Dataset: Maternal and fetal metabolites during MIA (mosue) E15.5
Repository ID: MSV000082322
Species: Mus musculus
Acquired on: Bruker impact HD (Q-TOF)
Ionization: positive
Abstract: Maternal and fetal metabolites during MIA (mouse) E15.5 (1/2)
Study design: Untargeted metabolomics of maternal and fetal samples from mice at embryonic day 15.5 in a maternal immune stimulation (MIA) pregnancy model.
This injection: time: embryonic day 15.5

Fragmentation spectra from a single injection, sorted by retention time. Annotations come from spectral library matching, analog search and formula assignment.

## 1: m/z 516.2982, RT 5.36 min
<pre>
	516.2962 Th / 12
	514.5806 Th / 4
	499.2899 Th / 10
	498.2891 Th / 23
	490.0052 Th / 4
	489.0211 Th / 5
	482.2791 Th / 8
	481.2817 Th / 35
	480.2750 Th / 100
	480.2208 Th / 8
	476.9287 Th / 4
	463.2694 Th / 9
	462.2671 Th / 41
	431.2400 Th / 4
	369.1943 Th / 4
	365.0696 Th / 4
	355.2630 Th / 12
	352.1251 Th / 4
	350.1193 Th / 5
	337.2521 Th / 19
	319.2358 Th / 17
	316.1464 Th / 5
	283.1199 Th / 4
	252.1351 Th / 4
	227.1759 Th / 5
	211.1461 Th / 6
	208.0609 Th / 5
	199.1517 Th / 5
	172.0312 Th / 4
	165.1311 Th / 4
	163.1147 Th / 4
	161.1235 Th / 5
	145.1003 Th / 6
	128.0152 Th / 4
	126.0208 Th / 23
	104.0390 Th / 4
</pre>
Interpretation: Tentative: taurohyocholic acid (C26H45NO7S, [M+H]+), C(CC(=O)NCCS(=O)(=O)O)C(C)C1CCC2C3C(O)C(O)C4CC(O)CCC4(C)C3CCC12C, or a close isomer.

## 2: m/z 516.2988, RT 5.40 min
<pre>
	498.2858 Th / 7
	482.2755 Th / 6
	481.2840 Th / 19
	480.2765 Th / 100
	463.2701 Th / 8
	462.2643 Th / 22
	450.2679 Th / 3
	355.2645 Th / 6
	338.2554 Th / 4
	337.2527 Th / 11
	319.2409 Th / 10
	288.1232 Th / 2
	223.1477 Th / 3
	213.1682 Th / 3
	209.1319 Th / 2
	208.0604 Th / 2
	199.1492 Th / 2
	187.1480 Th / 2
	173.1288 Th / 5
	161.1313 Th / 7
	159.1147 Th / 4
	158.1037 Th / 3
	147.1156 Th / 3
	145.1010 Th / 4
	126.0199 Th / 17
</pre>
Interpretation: Peaks explained: 498.2858 C26H44NO6S+, 480.2765 C26H42NO5S+, 462.2643 C26H40NO4S+, 355.2645 C21H39O2S+, 126.0199 C2H8NO3S+. Tentative: taurohyocholic acid (C26H45NO7S, [M+H]+), OS(=O)(=O)CCNC(=O)CCC(C)C1CCC2C3C(O)C(O)C4CC(O)CCC4(C)C3CCC12C, or a close isomer. Compound class: Steroids and steroid derivatives.

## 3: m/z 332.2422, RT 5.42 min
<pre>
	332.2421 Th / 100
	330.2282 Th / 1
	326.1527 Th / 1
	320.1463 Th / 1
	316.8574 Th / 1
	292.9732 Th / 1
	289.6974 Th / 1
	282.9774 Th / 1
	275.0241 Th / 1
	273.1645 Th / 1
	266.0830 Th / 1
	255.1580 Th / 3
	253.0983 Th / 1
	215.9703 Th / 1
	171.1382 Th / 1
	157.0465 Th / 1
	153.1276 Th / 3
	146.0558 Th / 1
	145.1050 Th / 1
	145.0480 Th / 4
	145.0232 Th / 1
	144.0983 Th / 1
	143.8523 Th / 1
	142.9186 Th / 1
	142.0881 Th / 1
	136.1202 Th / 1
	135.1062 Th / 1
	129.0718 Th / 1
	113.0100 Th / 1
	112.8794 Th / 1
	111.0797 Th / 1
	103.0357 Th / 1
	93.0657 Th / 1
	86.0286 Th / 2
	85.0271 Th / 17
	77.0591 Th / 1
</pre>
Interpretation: Ion formula C17H34NO5+; adduct and structure open. (p = 0.99)

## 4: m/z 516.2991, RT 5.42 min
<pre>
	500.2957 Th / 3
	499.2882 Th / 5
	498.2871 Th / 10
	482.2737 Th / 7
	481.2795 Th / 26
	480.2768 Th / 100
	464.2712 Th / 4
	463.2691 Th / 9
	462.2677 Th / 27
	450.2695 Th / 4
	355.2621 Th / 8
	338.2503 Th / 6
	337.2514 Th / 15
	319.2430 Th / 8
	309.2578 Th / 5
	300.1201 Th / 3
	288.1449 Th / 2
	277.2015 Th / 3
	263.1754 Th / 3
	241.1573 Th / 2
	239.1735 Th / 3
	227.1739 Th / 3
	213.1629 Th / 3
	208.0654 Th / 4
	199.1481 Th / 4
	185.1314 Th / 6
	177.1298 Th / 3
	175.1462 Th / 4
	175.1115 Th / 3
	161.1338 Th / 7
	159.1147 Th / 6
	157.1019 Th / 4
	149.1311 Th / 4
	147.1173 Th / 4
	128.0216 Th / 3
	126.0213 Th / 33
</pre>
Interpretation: Neutral losses: H2O (water) to 498.2871, H4O2 (two waters) to 480.2768. Formula C26H45NO7S, ion [M+H]+. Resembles taurohyocholic acid (CC(CCC(=O)NCCS(=O)(=O)O)C1CCC2C3C(O)C(O)C4CC(O)CCC4(C)C3CCC12C) but not peak for peak; possibly an isomer.

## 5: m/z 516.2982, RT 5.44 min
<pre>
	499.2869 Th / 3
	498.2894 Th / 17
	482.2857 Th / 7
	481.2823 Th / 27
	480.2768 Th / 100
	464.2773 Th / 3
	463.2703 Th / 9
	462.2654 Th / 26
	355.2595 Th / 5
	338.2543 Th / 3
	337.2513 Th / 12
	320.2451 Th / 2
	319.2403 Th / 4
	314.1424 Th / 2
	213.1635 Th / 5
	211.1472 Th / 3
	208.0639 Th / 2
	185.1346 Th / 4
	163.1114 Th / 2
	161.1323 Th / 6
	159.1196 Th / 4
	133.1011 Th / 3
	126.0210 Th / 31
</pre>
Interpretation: Formula C26H45NO7S, ion [M+H]+. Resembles taurohyocholic acid (CC(CCC(=O)NCCS(=O)(=O)O)C1CCC2C3C(O)C(O)C4CC(O)CCC4(C)C3CCC12C) but not peak for peak; possibly an isomer. (Steroids and steroid derivatives)

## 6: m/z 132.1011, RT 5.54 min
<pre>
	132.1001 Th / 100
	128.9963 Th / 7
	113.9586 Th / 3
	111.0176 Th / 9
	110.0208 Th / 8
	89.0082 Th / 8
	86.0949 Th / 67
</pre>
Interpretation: Ion C6H14NO2+, likely [M+H]+ of C6H13NO2; structure open. Class: Carboxylic acids and derivatives. (p = 0.97).
Candidates for C6H13NO2 [M+H]+, with the chance of each: Leucine, CC(C)CC(N)C(=O)O 0.27; Isoleucine, CCC(C)C(N)C(=O)O 0.06; none of these 0.67

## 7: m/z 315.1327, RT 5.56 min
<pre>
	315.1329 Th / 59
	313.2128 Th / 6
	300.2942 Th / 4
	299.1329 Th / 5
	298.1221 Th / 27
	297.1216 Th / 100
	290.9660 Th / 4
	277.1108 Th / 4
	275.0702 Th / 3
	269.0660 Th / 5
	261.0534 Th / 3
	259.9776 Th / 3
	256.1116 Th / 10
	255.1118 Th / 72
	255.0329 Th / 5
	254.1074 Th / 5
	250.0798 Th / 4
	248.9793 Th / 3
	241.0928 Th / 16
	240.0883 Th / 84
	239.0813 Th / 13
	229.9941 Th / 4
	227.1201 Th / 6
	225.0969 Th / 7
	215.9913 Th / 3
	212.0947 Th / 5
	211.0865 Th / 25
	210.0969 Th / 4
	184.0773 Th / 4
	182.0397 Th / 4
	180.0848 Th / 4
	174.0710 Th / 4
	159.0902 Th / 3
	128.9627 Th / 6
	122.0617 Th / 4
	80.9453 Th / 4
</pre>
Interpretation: Ion C17H19N2O4+, likely [M+H]+ of C17H18N2O4; structure open. (p = 0.96)

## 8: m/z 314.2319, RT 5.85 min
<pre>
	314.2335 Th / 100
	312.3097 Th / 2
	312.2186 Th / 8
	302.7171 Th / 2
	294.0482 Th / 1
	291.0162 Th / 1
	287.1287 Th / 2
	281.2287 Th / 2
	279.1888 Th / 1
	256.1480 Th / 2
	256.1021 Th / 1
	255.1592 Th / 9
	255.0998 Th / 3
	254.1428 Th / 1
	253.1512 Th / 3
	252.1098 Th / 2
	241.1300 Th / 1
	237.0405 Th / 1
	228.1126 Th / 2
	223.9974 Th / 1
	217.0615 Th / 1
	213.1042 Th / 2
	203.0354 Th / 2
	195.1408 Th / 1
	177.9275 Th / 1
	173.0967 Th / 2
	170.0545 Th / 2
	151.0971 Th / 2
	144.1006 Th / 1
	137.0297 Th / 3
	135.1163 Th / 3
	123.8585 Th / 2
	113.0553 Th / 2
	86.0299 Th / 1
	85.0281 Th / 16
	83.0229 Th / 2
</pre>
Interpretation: Fragments are those of a acylcarnitine. Mass fits CAR 10:1, C17H31NO4, as [M+H]+. The chain is known only by its carbons and double bonds.

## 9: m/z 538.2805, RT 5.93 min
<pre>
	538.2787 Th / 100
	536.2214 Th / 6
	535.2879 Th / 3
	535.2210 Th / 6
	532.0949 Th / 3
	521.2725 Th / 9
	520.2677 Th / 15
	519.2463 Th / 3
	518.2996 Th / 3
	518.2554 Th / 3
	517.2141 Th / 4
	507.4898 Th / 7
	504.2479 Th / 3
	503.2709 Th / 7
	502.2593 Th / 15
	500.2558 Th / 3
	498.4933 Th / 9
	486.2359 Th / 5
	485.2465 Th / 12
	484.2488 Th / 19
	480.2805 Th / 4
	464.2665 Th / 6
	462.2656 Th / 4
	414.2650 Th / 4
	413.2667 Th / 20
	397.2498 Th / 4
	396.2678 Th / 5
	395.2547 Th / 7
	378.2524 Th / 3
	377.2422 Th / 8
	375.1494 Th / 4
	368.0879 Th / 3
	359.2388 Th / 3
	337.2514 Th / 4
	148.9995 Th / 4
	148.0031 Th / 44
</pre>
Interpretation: Taurocholic acid, CC(CCC(=O)NCCS(=O)(=O)O)C1CCC2C3C(O)CC4CC(O)CCC4(C)C3CC(O)C12C or a close isomer (C26H45NO7S, [M+Na]+). Class: Steroids and steroid derivatives. (p = 0.93).
Candidates for C26H45NO7S [M+Na]+, with the chance of each: Taurocholic acid, CC(CCC(=O)NCCS(=O)(=O)O)C1CCC2C3C(O)CC4CC(O)CCC4(C)C3CC(O)C12C 0.44; CC(CCC(=O)NCCS(=O)(=O)O)C1CCC2C3(O)CCC4CC(O)CCC4(C)C3CC(O)C12C 0.10; CC(CCC(=O)NCCS(=O)(=O)O)C1CCC2C3CC(O)C4CC(O)CCC4(C)C3CC(O)C12C 0.08; CC(CCC(=O)NCCS(=O)(=O)O)C1CCC2C3C(O)CC4CC(O)CCC4(C)C3(O)CCC12C 0.05; none of these 0.33

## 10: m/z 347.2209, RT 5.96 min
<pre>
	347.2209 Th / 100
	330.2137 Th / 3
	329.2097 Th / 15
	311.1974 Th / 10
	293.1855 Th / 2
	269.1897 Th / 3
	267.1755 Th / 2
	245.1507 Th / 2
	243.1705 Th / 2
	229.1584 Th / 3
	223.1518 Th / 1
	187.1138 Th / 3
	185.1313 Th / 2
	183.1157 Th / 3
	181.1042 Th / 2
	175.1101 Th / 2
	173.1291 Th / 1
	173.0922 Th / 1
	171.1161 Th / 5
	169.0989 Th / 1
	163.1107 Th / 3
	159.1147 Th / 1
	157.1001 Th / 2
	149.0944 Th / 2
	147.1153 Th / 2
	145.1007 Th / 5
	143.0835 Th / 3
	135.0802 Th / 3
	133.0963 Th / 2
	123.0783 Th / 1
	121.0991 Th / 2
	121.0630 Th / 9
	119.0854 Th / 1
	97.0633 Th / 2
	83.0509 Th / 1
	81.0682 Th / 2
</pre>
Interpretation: Formula C21H30O4, ion [M+H]+. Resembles Corticosterone (CC12CCC(=O)C=C1CCC1C2C(O)CC2(C)C(C(=O)CO)CCC12) but not peak for peak; possibly an isomer.

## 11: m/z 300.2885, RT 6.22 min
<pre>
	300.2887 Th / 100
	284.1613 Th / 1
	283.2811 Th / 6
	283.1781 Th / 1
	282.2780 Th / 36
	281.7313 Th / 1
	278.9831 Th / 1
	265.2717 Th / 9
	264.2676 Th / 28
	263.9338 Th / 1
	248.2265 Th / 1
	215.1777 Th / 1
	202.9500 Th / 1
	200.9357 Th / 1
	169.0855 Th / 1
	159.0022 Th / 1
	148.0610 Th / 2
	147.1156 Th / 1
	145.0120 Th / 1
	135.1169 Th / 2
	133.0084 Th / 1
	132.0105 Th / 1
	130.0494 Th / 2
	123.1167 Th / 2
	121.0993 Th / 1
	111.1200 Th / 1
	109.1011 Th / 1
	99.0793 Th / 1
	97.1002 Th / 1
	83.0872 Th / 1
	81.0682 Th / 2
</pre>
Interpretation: Ion C18H38NO2+, likely [M+H]+ of C18H37NO2; structure open. (p = 0.92)

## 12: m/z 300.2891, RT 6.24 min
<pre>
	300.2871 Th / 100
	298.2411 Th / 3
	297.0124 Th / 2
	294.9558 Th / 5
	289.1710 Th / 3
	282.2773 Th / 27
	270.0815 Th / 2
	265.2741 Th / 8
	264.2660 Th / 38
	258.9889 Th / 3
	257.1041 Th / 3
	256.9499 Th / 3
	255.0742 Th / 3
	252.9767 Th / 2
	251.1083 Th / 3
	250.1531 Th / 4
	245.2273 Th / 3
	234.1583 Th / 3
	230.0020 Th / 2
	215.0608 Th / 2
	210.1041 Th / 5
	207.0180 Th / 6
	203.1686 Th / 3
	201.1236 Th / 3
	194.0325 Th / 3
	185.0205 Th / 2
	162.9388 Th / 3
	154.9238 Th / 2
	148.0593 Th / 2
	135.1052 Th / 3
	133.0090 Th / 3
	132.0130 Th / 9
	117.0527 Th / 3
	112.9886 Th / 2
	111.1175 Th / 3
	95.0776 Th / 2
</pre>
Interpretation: Fragment formulas: 282.2773 C18H36NO+, 264.2660 C18H34N+. Ion C18H38NO2+, likely [M+H]+ of C18H37NO2; structure open. (p = 0.90)

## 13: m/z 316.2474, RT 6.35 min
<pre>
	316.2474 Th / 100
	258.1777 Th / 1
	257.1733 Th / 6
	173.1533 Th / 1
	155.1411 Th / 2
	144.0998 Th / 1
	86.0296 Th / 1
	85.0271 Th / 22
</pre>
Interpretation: acylcarnitine; CAR 10:0; C17H33NO4; [M+H]+.

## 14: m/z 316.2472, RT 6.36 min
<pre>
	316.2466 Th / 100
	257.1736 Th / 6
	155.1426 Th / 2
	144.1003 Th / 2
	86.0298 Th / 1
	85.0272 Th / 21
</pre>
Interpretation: Level 3: CAR 10:0 | C17H33NO4 | [M+H]+.

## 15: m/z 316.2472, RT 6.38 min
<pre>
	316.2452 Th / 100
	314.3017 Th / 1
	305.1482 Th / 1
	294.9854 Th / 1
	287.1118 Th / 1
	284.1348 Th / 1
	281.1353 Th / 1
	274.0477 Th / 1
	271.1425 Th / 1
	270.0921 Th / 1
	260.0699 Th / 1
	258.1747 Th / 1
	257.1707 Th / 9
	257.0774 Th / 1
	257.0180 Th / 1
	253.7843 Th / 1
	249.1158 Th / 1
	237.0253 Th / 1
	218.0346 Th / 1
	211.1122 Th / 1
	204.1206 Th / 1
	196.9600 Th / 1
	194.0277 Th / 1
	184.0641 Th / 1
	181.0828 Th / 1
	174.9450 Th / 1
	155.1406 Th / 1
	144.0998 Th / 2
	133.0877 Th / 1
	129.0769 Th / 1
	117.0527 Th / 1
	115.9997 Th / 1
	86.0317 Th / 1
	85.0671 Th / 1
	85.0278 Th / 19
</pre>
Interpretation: Assigned ions: 144.0998 C7H14NO2+, 85.0278 C4H5O2+. Lipid: CAR 10:0 (C17H33NO4, [M+H]+). The spectrum gives chain length, not branching or attachment site.

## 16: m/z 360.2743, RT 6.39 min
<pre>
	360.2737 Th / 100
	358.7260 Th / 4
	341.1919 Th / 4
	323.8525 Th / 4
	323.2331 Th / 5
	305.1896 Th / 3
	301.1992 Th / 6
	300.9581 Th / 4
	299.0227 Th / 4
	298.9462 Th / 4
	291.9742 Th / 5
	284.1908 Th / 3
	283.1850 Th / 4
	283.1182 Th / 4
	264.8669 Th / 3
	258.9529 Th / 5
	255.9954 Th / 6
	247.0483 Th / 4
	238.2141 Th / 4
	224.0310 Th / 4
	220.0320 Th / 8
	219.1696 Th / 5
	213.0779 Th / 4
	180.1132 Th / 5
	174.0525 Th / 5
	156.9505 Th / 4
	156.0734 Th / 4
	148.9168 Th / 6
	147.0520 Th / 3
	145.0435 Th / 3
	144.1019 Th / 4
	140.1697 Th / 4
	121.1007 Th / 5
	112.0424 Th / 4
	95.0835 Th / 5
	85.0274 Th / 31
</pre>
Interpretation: CAR 12:0;O, C19H37NO5, [M+H]+; acylcarnitine by its class-specific fragments.

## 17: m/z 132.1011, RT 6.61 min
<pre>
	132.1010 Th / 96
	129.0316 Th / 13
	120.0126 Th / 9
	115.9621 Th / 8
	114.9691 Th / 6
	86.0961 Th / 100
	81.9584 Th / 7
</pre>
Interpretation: Ion C6H14NO2+, likely [M+H]+ of C6H13NO2; structure open. Class: Carboxylic acids and derivatives. (p = 0.98).
Candidates for C6H13NO2 [M+H]+, with the chance of each: Isoleucine, CCC(C)C(N)C(=O)O 0.20; Leucine, CC(C)CC(N)C(=O)O 0.05; none of these 0.75

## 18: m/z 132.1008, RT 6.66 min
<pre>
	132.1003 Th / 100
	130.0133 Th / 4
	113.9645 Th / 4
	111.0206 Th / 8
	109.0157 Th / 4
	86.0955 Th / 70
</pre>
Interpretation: Ion C6H14NO2+, likely [M+H]+ of C6H13NO2; structure open. Class: Carboxylic acids and derivatives. (p = 0.98).
Candidates for C6H13NO2 [M+H]+, with the chance of each: Isoleucine, CCC(C)C(N)C(=O)O 0.30; Leucine, CC(C)CC(N)C(=O)O 0.04; none of these 0.66
